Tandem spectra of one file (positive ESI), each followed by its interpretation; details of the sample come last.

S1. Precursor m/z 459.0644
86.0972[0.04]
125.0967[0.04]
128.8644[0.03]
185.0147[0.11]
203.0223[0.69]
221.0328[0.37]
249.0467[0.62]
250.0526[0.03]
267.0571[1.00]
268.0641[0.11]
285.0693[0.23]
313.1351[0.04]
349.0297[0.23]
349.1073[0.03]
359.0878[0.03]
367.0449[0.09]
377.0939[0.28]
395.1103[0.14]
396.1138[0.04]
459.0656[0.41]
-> No confident match or formula. Elutes at 1.0 min.

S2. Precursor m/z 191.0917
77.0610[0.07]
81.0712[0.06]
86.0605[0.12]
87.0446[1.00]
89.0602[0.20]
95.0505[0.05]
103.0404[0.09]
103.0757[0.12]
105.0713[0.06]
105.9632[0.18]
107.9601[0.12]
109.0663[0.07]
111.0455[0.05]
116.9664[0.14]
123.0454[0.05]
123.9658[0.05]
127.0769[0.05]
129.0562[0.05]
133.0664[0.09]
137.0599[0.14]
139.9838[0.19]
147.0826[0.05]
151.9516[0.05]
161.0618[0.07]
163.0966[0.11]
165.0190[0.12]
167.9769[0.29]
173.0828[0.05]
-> The ion is C8H15O5+. (p = 0.95). Elutes at 0.7 min.
Peaks: 87.0446 = C4H7O2+ | 89.0602 = C4H9O2+ | 103.0757 = C5H11O2+ loss of C3H4O3 | 137.0599 = C8H9O2+ loss of 3 H2O | 163.0966 = C7H15O4+ loss of CO

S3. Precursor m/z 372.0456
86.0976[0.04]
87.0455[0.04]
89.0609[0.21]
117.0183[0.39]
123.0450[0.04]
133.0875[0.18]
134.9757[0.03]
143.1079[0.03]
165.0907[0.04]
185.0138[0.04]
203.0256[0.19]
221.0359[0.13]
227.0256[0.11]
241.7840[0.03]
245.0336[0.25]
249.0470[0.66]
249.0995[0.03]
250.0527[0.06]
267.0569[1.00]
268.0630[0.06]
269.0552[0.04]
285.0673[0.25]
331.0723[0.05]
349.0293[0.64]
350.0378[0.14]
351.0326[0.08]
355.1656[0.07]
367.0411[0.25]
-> No annotation. Elutes at 0.9 min.

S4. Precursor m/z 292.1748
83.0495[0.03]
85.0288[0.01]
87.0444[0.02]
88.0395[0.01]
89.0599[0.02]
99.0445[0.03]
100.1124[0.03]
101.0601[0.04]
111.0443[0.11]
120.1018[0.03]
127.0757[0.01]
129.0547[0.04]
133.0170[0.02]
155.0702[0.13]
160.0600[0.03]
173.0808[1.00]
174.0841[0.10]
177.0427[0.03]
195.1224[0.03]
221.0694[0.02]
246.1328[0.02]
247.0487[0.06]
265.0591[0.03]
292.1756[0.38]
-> The ion is C13H26NO6+. (p = 0.99). Elutes at 0.6 min.
Peaks: 101.0601 = C5H9O2+ | 111.0443 = C6H7O2+ | 129.0547 = C6H9O3+ | 155.0702 = C8H11O3+ | 173.0808 = C8H13O4+ | 292.1756 = C13H26NO6+ precursor

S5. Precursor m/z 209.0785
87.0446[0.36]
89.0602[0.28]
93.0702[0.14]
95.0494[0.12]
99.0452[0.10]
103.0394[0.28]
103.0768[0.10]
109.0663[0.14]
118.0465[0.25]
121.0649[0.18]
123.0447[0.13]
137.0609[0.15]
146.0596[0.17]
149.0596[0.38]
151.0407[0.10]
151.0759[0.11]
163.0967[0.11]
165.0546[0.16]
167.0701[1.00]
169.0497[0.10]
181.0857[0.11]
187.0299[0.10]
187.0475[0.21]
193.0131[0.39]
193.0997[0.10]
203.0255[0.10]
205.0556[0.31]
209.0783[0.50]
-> The ion is C9H14NaO4+. This ion alone may not settle the call. (p = 0.93). Elutes at 0.9 min.
Peaks: 87.0446 = C4H7O2+ | 89.0602 = C4H9O2+ | 93.0702 = C7H9+ | 95.0494 = C6H7O+ | 103.0394 = C4H7O3+ | 121.0649 = C8H9O+ loss of CH5NaO3 | 123.0447 = C7H7O2+ loss of C2H7NaO2 | 137.0609 = C8H9O2+ loss of CH5NaO2 | 149.0596 = C9H9O2+ loss of H5NaO2 | 151.0759 = C9H11O2+ loss of H3NaO2 | 167.0701 = C9H11O3+ loss of H3NaO | 209.0783 = C9H14NaO4+ precursor

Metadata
Listed for the study as a whole: Homo sapiens, environmental samples
MS platform: Orbitrap (Q-Exactive)
Study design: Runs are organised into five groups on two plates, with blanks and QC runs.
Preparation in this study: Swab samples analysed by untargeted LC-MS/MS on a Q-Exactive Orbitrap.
Material: swab
